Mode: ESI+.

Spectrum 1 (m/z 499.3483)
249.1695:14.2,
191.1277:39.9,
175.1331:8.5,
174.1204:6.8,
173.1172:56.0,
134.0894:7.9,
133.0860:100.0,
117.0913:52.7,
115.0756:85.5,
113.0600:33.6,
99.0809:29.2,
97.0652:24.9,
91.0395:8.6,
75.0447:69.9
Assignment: C24H51O10+; most likely C24H50O10 as [M+H]+. No structure assigned. Estimated probability 0.91. Elutes at 199 s.
Peak assignments: 249.1695 C12H25O5+ | 191.1277 C9H19O4+ | 175.1331 C9H19O3+ | 173.1172 C9H17O3+ | 117.0913 C6H13O2+ | 115.0756 C6H11O2+ | 113.0600 C6H9O2+ | 99.0809 C6H11O+ | 97.0652 C6H9O+ | 91.0395 C3H7O3+ | 75.0447 C3H7O2+

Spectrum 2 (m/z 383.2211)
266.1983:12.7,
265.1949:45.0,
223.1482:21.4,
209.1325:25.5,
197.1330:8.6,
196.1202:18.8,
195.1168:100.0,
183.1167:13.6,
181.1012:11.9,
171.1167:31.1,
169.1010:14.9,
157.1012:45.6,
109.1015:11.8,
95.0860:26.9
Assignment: Composition C24H31O4+; not identified further. Likely class: Prenol lipids. Estimated probability 0.99. Elutes at 262 s.
Peak assignments: 265.1949 C20H25+ | 223.1482 C17H19+ | 209.1325 C16H17+ | 197.1330 C15H17+ | 195.1168 C15H15+ | 183.1167 C14H15+ | 181.1012 C14H13+ | 171.1167 C13H15+ | 169.1010 C13H13+ | 157.1012 C12H13+ | 109.1015 C8H13+ | 95.0860 C7H11+

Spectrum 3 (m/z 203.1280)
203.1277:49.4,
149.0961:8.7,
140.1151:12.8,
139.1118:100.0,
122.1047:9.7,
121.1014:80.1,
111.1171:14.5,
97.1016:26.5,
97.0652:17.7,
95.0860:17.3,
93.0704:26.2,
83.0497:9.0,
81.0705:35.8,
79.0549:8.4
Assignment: [M+H]+ of C10H18O4. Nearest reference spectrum Sebacic acid, O=C(O)CCCCCCCCC(=O)O; the fit is partial, so an isomer is as likely. Elutes at 194 s.
Peak assignments: 203.1277 C10H19O4+ precursor | 149.0961 C10H13O+ loss of 3 H2O | 139.1118 C9H15O+ loss of CH2O2 + H2O | 121.1014 C9H13+ loss of CH6O4 | 111.1171 C8H15+ loss of C2H4O4 | 97.1016 C7H13+ | 97.0652 C6H9O+ | 95.0860 C7H11+ | 93.0704 C7H9+ | 83.0497 C5H7O+ | 81.0705 C6H9+ | 79.0549 C6H7+

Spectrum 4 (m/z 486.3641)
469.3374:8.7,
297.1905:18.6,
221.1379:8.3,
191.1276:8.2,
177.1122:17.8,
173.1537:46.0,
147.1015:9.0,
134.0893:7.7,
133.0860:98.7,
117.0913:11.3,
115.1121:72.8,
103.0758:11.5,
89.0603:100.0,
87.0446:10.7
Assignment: C23H52NO9+; most likely C23H48O9 as [M+NH4]+. No structure assigned. Likely class: Organooxygen compounds. Estimated probability 0.93. Elutes at 249 s.
Peak assignments: 469.3374 C23H49O9+ loss of NH3 | 297.1905 C13H29O7+ | 221.1379 C10H21O5+ | 191.1276 C9H19O4+ | 177.1122 C8H17O4+ | 173.1537 C10H21O2+ | 147.1015 C7H15O3+ | 117.0913 C6H13O2+ | 115.1121 C7H15O+ | 103.0758 C5H11O2+ | 89.0603 C4H9O2+ | 87.0446 C4H7O2+

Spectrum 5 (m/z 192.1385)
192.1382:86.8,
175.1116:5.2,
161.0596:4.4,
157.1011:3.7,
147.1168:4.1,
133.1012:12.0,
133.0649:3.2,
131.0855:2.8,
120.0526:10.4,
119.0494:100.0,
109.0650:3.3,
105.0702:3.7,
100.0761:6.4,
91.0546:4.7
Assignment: Formula C12H17NO, ion [M+H]+. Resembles DEET (CCN(CC)C(=O)c1cccc(C)c1) but not peak for peak; possibly an isomer. Belongs to Benzene and substituted derivatives. Elutes at 235 s.
Peak assignments: 192.1382 C12H18NO+ precursor | 119.0494 C8H7O+ loss of C4H11N | 109.0650 C7H9O+ loss of C5H9N | 100.0761 C5H10NO+ loss of C7H8 | 91.0546 C7H7+

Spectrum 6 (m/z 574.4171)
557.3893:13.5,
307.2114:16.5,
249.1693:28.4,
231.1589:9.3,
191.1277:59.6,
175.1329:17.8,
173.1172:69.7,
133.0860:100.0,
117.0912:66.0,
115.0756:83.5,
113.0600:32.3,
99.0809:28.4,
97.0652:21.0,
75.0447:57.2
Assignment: C27H60NO11+; most likely C27H56O11 as [M+NH4]+. No structure assigned. Estimated probability 0.95. Elutes at 216 s.
Peak assignments: 557.3893 C27H57O11+ loss of NH3 | 307.2114 C15H31O6+ | 249.1693 C12H25O5+ | 231.1589 C12H23O4+ | 191.1277 C9H19O4+ | 175.1329 C9H19O3+ | 173.1172 C9H17O3+ | 117.0912 C6H13O2+ | 115.0756 C6H11O2+ | 113.0600 C6H9O2+ | 99.0809 C6H11O+ | 97.0652 C6H9O+ | 75.0447 C3H7O2+

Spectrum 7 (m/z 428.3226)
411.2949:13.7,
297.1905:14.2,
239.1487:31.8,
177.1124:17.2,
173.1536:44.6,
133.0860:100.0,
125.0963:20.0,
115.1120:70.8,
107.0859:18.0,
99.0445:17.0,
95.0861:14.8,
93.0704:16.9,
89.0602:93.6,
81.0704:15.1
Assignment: C20H46NO8+; most likely C20H42O8 as [M+NH4]+. No structure assigned. Likely class: Organooxygen compounds. Estimated probability 0.98. Elutes at 233 s.
Peak assignments: 411.2949 C20H43O8+ loss of NH3 | 297.1905 C13H29O7+ | 239.1487 C10H23O6+ | 177.1124 C8H17O4+ | 173.1536 C10H21O2+ | 125.0963 C8H13O+ | 115.1120 C7H15O+ | 107.0859 C8H11+ | 99.0445 C5H7O2+ | 95.0861 C7H11+ | 93.0704 C7H9+ | 89.0602 C4H9O2+ | 81.0704 C6H9+

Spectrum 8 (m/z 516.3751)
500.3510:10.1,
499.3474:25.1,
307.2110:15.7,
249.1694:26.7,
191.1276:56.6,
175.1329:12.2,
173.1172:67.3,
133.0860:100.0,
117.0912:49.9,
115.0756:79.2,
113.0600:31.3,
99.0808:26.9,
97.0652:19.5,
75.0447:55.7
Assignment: C24H54NO10+; most likely C24H50O10 as [M+NH4]+. No structure assigned. Estimated probability 0.96. Elutes at 200 s.
Peak assignments: 499.3474 C24H51O10+ loss of NH3 | 249.1694 C12H25O5+ | 191.1276 C9H19O4+ | 175.1329 C9H19O3+ | 173.1172 C9H17O3+ | 117.0912 C6H13O2+ | 115.0756 C6H11O2+ | 113.0600 C6H9O2+ | 99.0808 C6H11O+ | 97.0652 C6H9O+ | 75.0447 C3H7O2+

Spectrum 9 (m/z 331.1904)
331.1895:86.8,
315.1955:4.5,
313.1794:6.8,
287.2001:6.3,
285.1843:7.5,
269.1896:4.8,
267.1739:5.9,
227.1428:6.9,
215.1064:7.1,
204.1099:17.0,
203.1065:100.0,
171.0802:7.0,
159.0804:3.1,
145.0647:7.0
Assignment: Composition C20H27O4+; not identified further. Likely class: Prenol lipids. Estimated probability 1.00. Elutes at 243 s.
Peak assignments: 331.1895 C20H27O4+ precursor | 313.1794 C20H25O3+ loss of H2O | 287.2001 C19H27O2+ loss of CO2 | 285.1843 C19H25O2+ loss of CH2O2 | 269.1896 C19H25O+ loss of CH2O3 | 267.1739 C19H23O+ loss of CH2O2 + H2O | 227.1428 C16H19O+ | 215.1064 C14H15O2+ | 203.1065 C13H15O2+ | 171.0802 C12H11O+ | 145.0647 C10H9O+

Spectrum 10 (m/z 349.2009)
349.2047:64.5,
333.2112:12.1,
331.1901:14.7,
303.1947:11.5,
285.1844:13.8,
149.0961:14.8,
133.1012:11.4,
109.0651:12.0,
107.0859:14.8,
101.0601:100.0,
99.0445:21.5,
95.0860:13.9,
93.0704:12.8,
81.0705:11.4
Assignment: No confident match or formula. Elutes at 217 s.

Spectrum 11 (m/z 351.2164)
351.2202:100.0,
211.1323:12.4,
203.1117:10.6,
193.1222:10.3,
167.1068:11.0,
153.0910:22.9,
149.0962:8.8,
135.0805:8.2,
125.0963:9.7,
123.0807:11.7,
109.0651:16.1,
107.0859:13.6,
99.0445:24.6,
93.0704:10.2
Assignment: No confident match or formula. Elutes at 197 s.

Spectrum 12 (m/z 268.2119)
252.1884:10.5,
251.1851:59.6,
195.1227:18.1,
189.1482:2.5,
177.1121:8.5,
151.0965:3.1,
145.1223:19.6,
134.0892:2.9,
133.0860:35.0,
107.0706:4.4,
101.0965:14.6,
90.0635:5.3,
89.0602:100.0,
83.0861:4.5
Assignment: Tetraethyleneglycol monobutyl ether, CCCCOCCOCCOCCOCCO; C12H26O5, [M+NH4]+. No standard was run. Likely class: Organooxygen compounds. Estimated probability 0.92. Elutes at 177 s.
Chance of each structure for C12H26O5 [M+NH4]+: Tetraethyleneglycol monobutyl ether, CCCCOCCOCCOCCOCCO (0.92) | other (0.08)
Peak assignments: 251.1851 C12H27O5+ loss of NH3 | 195.1227 C8H19O5+ (piece *OCCOCCOCCOCCO) | 145.1223 C8H17O2+ (piece *CCOCCOCCCC) | 107.0706 C4H11O3+ (piece *OCCOCCO) | 101.0965 C6H13O+ (piece *CCOCCCC) | 89.0602 C4H9O2+ (piece *CCOCCO) | 83.0861 C6H11+

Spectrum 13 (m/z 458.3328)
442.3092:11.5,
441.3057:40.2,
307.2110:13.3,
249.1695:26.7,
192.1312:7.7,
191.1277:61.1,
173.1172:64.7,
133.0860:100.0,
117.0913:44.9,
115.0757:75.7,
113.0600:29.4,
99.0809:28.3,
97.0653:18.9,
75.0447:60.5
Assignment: C21H48NO9+; most likely C21H44O9 as [M+NH4]+. No structure assigned. Likely class: Organooxygen compounds. Estimated probability 0.98. Elutes at 183 s.
Peak assignments: 441.3057 C21H45O9+ loss of NH3 | 249.1695 C12H25O5+ | 191.1277 C9H19O4+ | 173.1172 C9H17O3+ | 117.0913 C6H13O2+ | 115.0757 C6H11O2+ | 113.0600 C6H9O2+ | 99.0809 C6H11O+ | 97.0653 C6H9O+ | 75.0447 C3H7O2+

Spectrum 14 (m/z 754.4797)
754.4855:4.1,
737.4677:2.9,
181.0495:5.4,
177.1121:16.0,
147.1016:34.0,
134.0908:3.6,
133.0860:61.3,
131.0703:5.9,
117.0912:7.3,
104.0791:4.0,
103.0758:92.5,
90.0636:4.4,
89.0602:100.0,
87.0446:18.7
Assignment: C33H72NO17+; most likely C33H68O17 as [M+NH4]+. No structure assigned. Likely class: Organooxygen compounds. Estimated probability 0.94. Elutes at 174 s.
Chance of each structure for C33H68O17 [M+NH4]+: COCCOCCOCCOCCOCCOCCOCCOCCOCCOCCOCCOCCOCCOCCOCCOCCO (0.48) | other (0.52)
Peak assignments: 754.4855 C33H72NO17+ precursor | 181.0495 C9H9O4+ | 177.1121 C8H17O4+ | 147.1016 C7H15O3+ | 131.0703 C6H11O3+ | 117.0912 C6H13O2+ | 103.0758 C5H11O2+ | 89.0602 C4H9O2+ | 87.0446 C4H7O2+

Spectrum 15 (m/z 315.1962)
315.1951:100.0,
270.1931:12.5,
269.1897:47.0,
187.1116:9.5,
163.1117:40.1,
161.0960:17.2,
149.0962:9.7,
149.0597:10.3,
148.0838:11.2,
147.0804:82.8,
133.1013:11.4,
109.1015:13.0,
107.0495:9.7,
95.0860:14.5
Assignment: Composition C20H27O3+; not identified further. Estimated probability 1.00. Elutes at 208 s.
Peak assignments: 315.1951 C20H27O3+ precursor | 269.1897 C19H25O+ loss of CH2O2 | 187.1116 C13H15O+ | 163.1117 C11H15O+ | 161.0960 C11H13O+ | 149.0962 C10H13O+ | 149.0597 C9H9O2+ | 147.0804 C10H11O+ | 109.1015 C8H13+ | 107.0495 C7H7O+ | 95.0860 C7H11+

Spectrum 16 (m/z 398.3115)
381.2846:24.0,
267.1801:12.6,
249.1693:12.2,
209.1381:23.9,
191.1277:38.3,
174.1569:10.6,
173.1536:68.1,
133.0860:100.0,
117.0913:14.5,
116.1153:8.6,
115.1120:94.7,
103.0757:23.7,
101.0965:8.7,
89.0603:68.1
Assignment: C19H44NO7+; most likely C19H40O7 as [M+NH4]+. No structure assigned. Estimated probability 0.98. Elutes at 246 s.
Chance of each structure for C19H40O7 [M+NH4]+: CCCCOCC(C)OCC(C)OCC(C)OCCOCCOCCO (in silico) (0.12) | other (0.88)
Peak assignments: 381.2846 C19H41O7+ loss of NH3 | 267.1801 C12H27O6+ | 209.1381 C9H21O5+ | 191.1277 C9H19O4+ | 173.1536 C10H21O2+ | 117.0913 C6H13O2+ | 115.1120 C7H15O+ | 103.0757 C5H11O2+ | 101.0965 C6H13O+ | 89.0603 C4H9O2+

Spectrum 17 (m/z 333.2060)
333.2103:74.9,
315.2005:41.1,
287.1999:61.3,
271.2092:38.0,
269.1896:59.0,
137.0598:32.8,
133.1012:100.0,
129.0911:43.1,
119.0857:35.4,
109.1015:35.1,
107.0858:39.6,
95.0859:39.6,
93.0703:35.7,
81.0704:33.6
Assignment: Unassigned. Elutes at 250 s.

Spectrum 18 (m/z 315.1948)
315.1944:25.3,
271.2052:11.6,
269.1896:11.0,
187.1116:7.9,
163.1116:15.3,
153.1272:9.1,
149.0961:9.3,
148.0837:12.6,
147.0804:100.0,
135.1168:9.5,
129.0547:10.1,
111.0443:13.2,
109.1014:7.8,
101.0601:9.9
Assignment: Composition C20H27O3+; not identified further. Estimated probability 1.00. Elutes at 258 s.
Peak assignments: 315.1944 C20H27O3+ precursor | 271.2052 C19H27O+ loss of CO2 | 269.1896 C19H25O+ loss of CH2O2 | 187.1116 C13H15O+ | 163.1116 C11H15O+ | 153.1272 C10H17O+ | 149.0961 C10H13O+ | 147.0804 C10H11O+ | 135.1168 C10H15+ | 129.0547 C6H9O3+ | 111.0443 C6H7O2+ | 109.1014 C8H13+ | 101.0601 C5H9O2+

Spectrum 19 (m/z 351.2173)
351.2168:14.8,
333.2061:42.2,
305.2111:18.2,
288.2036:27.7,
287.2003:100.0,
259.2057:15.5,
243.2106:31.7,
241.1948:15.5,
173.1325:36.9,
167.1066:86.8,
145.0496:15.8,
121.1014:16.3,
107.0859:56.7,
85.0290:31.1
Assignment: Composition C20H31O5+; not identified further. Estimated probability 1.00. Elutes at 262 s.
Peak assignments: 351.2168 C20H31O5+ precursor | 333.2061 C20H29O4+ loss of H2O | 305.2111 C19H29O3+ loss of CH2O2 | 287.2003 C19H27O2+ loss of CH2O2 + H2O | 259.2057 C18H27O+ loss of C2H4O4 | 243.2106 C18H27+ | 241.1948 C18H25+ | 173.1325 C13H17+ | 167.1066 C10H15O2+ | 145.0496 C6H9O4+ | 121.1014 C9H13+ | 107.0859 C8H11+ | 85.0290 C4H5O2+

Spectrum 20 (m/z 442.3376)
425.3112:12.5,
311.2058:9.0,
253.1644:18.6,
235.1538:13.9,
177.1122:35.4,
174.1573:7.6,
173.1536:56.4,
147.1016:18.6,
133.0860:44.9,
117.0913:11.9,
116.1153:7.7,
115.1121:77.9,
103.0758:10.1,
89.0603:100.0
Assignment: C21H48NO8+; most likely C21H44O8 as [M+NH4]+. No structure assigned. Likely class: Organooxygen compounds. Estimated probability 0.99. Elutes at 248 s.
Chance of each structure for C21H44O8 [M+NH4]+: CCCCOCC(C)OCC(C)OCC(C)OCCOCCOCCOCCO (in silico) (0.15) | other (0.85)
Peak assignments: 425.3112 C21H45O8+ loss of NH3 | 311.2058 C14H31O7+ | 253.1644 C11H25O6+ | 235.1538 C11H23O5+ | 177.1122 C8H17O4+ | 173.1536 C10H21O2+ | 147.1016 C7H15O3+ | 117.0913 C6H13O2+ | 115.1121 C7H15O+ | 103.0758 C5H11O2+ | 89.0603 C4H9O2+

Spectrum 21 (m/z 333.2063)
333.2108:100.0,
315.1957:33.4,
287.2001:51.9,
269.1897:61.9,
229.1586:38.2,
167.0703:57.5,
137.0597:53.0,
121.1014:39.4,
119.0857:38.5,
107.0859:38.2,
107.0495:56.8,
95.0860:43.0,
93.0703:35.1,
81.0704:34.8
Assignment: No confident match or formula. Elutes at 225 s.

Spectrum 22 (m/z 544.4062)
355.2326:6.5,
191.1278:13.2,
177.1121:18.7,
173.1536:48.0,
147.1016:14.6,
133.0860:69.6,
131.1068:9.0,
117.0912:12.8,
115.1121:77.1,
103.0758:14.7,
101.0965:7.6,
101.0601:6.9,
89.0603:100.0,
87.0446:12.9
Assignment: C26H58NO10+; most likely C26H54O10 as [M+NH4]+. No structure assigned. Likely class: Organooxygen compounds. Estimated probability 0.97. Elutes at 265 s.
Chance of each structure for C26H54O10 [M+NH4]+: CCCCOCC(C)OCC(C)OCC(C)OCC(C)OCCOCCOCCOCCOCCO (in silico) (0.10) | other (0.90)
Peak assignments: 355.2326 C16H35O8+ | 191.1278 C9H19O4+ | 177.1121 C8H17O4+ | 173.1536 C10H21O2+ | 147.1016 C7H15O3+ | 131.1068 C7H15O2+ | 117.0912 C6H13O2+ | 115.1121 C7H15O+ | 103.0758 C5H11O2+ | 101.0965 C6H13O+ | 101.0601 C5H9O2+ | 89.0603 C4H9O2+ | 87.0446 C4H7O2+

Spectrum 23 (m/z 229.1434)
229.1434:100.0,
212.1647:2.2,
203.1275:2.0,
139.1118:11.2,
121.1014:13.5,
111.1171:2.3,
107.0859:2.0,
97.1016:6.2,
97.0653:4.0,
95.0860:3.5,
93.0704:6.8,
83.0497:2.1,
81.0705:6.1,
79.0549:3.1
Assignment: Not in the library, but it fragments like 10-Methoxy-10-oxodecanoic acid (COC(=O)CCCCCCCCC(=O)O) offset by +12.0000 = +C. 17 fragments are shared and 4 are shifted. Likely C12H20O4, observed as [M+H]+. Treat the relationship as a lead only. Elutes at 197 s.
Peak assignments: 229.1434 C12H21O4+ precursor | 203.1275 C10H19O4+ loss of C2H2 | 139.1118 C9H15O+ loss of C3H6O3 | 121.1014 C9H13+ | 111.1171 C8H15+ | 107.0859 C8H11+ | 97.1016 C7H13+ | 97.0653 C6H9O+ | 95.0860 C7H11+ | 93.0704 C7H9+ | 83.0497 C5H7O+ | 81.0705 C6H9+ | 79.0549 C6H7+

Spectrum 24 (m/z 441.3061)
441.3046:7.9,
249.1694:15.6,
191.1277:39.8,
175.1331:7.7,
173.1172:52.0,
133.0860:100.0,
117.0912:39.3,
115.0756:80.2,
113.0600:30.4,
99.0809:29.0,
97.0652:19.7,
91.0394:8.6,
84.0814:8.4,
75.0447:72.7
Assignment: C21H45O9+; most likely C21H44O9 as [M+H]+. No structure assigned. Likely class: Organooxygen compounds. Estimated probability 0.98. Elutes at 189 s.
Peak assignments: 441.3046 C21H45O9+ precursor | 249.1694 C12H25O5+ | 191.1277 C9H19O4+ | 175.1331 C9H19O3+ | 173.1172 C9H17O3+ | 117.0912 C6H13O2+ | 115.0756 C6H11O2+ | 113.0600 C6H9O2+ | 99.0809 C6H11O+ | 97.0652 C6H9O+ | 91.0394 C3H7O3+ | 75.0447 C3H7O2+

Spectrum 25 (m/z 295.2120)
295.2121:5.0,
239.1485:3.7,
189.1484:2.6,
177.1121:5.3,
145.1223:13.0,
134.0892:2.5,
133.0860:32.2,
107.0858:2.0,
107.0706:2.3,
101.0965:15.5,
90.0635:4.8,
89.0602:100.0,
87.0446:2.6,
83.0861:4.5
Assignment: Composition C14H31O6+; not identified further. Likely class: Organooxygen compounds. Estimated probability 1.00. Elutes at 183 s.
Peak assignments: 295.2121 C14H31O6+ precursor | 177.1121 C8H17O4+ | 145.1223 C8H17O2+ | 101.0965 C6H13O+ | 89.0602 C4H9O2+ | 83.0861 C6H11+

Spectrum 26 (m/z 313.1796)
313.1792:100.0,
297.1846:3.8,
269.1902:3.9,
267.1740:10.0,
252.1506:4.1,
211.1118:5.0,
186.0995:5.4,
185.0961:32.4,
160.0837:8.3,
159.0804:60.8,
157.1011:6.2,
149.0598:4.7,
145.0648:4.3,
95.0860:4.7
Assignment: Composition C20H25O3+; not identified further. Likely class: Prenol lipids. Estimated probability 1.00. Elutes at 243 s.
Peak assignments: 313.1792 C20H25O3+ precursor | 269.1902 C19H25O+ loss of CO2 | 267.1740 C19H23O+ loss of CH2O2 | 211.1118 C15H15O+ | 185.0961 C13H13O+ | 159.0804 C11H11O+ | 157.1011 C12H13+ | 149.0598 C9H9O2+ | 145.0648 C10H9O+ | 95.0860 C7H11+

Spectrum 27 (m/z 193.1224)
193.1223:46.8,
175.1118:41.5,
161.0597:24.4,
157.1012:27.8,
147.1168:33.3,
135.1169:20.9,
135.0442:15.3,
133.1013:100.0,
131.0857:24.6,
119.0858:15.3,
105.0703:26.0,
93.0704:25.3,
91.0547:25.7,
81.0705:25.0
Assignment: Composition C12H17O2+; not identified further. Estimated probability 1.00. Elutes at 230 s.
Peak assignments: 193.1223 C12H17O2+ precursor | 175.1118 C12H15O+ loss of H2O | 157.1012 C12H13+ loss of 2 H2O | 147.1168 C11H15+ loss of CH2O2 | 135.1169 C10H15+ loss of C2H2O2 | 135.0442 C8H7O2+ loss of C4H10 | 131.0857 C10H11+ loss of C2H6O2 | 119.0858 C9H11+ loss of C3H6O2 | 105.0703 C8H9+ loss of C4H8O2 | 93.0704 C7H9+ | 91.0547 C7H7+ | 81.0705 C6H9+

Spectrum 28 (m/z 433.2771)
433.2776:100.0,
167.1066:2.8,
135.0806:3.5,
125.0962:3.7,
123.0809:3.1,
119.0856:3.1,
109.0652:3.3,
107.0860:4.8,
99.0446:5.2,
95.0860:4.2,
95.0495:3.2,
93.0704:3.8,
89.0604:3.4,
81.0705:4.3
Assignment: C20H42NaO8+; most likely C20H42O8 as [M+Na]+. No structure assigned. Likely class: Organooxygen compounds. This ion alone may not settle the call. Estimated probability 0.93. Elutes at 233 s.
Peak assignments: 433.2776 C20H42NaO8+ precursor | 167.1066 C10H15O2+ | 135.0806 C9H11O+ | 125.0962 C8H13O+ | 123.0809 C8H11O+ | 119.0856 C9H11+ | 109.0652 C7H9O+ | 107.0860 C8H11+ | 99.0446 C5H7O2+ | 95.0860 C7H11+ | 95.0495 C6H7O+ | 93.0704 C7H9+ | 89.0604 C4H9O2+ | 81.0705 C6H9+

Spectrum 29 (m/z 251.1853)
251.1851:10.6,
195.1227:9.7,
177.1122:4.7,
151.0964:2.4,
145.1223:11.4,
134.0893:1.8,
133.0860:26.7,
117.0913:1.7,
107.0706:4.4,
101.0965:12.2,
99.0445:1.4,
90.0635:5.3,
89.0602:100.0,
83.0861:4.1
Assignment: Tetraethyleneglycol monobutyl ether, C12H26O5, [M+H]+, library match (level 2). SMILES CCCCOCCOCCOCCOCCO. Elutes at 175 s.
Peak assignments: 251.1851 C12H27O5+ precursor | 195.1227 C8H19O5+ (piece *OCCOCCOCCOCCO) | 177.1122 C8H17O4+ (piece *CCOCCOCCOCCO) | 151.0964 C6H15O4+ (piece *OCCOCCOCCO) | 145.1223 C8H17O2+ (piece *CCOCCOCCCC) | 117.0913 C6H13O2+ (piece *OCCOCCCC) | 107.0706 C4H11O3+ (piece *OCCOCCO) | 101.0965 C6H13O+ (piece *CCOCCCC) | 89.0602 C4H9O2+ (piece *CCOCCO) | 83.0861 C6H11+

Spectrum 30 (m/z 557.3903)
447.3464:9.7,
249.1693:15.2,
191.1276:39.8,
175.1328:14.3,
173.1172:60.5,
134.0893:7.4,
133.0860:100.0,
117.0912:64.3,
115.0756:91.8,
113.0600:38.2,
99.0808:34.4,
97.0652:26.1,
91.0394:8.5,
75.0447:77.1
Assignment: C27H57O11+; most likely C27H56O11 as [M+H]+. No structure assigned. Estimated probability 0.96. Elutes at 216 s.
Peak assignments: 249.1693 C12H25O5+ | 191.1276 C9H19O4+ | 175.1328 C9H19O3+ | 173.1172 C9H17O3+ | 117.0912 C6H13O2+ | 115.0756 C6H11O2+ | 113.0600 C6H9O2+ | 99.0808 C6H11O+ | 97.0652 C6H9O+ | 91.0394 C3H7O3+ | 75.0447 C3H7O2+

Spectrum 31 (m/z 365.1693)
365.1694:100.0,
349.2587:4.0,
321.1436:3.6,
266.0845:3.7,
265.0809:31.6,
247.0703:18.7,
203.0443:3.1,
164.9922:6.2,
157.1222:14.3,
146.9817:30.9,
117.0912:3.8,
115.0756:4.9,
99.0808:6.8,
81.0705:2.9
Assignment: C14H31NaO7P+; most likely C14H31O7P as [M+Na]+. No structure assigned. Likely class: Organic phosphoric acids and derivatives. Estimated probability 0.97. Elutes at 248 s.
Chance of each structure for C14H31O7P [M+Na]+: bis(2-butoxyethyl) 2-hydroxyethyl phosphate, CCCCOCCOP(=O)(OCCO)OCCOCCCC (0.49) | other (0.51)
Peak assignments: 365.1694 C14H31NaO7P+ precursor | 321.1436 C12H27NaO6P+ loss of C2H4O | 265.0809 C8H19NaO6P+ | 247.0703 C8H17NaO5P+ | 203.0443 C6H13NaO4P+ | 164.9922 C2H7NaO5P+ | 157.1222 C9H17O2+ | 146.9817 C2H5NaO4P+ | 117.0912 C6H13O2+ | 115.0756 C6H11O2+ | 99.0808 C6H11O+ | 81.0705 C6H9+

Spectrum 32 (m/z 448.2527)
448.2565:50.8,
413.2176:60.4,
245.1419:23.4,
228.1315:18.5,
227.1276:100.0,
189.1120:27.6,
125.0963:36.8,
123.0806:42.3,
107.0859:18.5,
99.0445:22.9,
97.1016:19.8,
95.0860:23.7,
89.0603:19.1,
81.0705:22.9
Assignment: Composition C21H38NO9+; not identified further. Estimated probability 0.96. Elutes at 231 s.
Peak assignments: 448.2565 C21H38NO9+ precursor | 413.2176 C21H33O8+ loss of H2O + NH3 | 245.1419 C15H19NO2+• | 227.1276 C12H19O4+ | 189.1120 C9H17O4+ | 125.0963 C8H13O+ | 123.0806 C8H11O+ | 107.0859 C8H11+ | 99.0445 C5H7O2+ | 97.1016 C7H13+ | 95.0860 C7H11+ | 89.0603 C4H9O2+ | 81.0705 C6H9+

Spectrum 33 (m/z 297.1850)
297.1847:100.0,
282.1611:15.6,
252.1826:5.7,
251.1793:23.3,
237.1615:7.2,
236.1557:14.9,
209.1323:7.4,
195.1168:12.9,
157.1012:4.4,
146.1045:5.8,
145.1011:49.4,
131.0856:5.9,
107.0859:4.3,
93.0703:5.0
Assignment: Composition C20H25O2+; not identified further. Likely class: Prenol lipids. Estimated probability 1.00. Elutes at 239 s.
Peak assignments: 297.1847 C20H25O2+ precursor | 282.1611 C19H22O2+• | 251.1793 C19H23+ loss of CH2O2 | 236.1557 C18H20+• | 209.1323 C16H17+ loss of C4H8O2 | 195.1168 C15H15+ | 157.1012 C12H13+ | 145.1011 C11H13+ | 131.0856 C10H11+ | 107.0859 C8H11+ | 93.0703 C7H9+

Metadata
Listed for the study as a whole: Homo sapiens, environmental samples
Acquired on: Orbitrap (Q-Exactive)
Preparation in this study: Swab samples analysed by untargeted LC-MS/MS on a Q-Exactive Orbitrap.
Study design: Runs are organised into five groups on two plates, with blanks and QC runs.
Material: swab
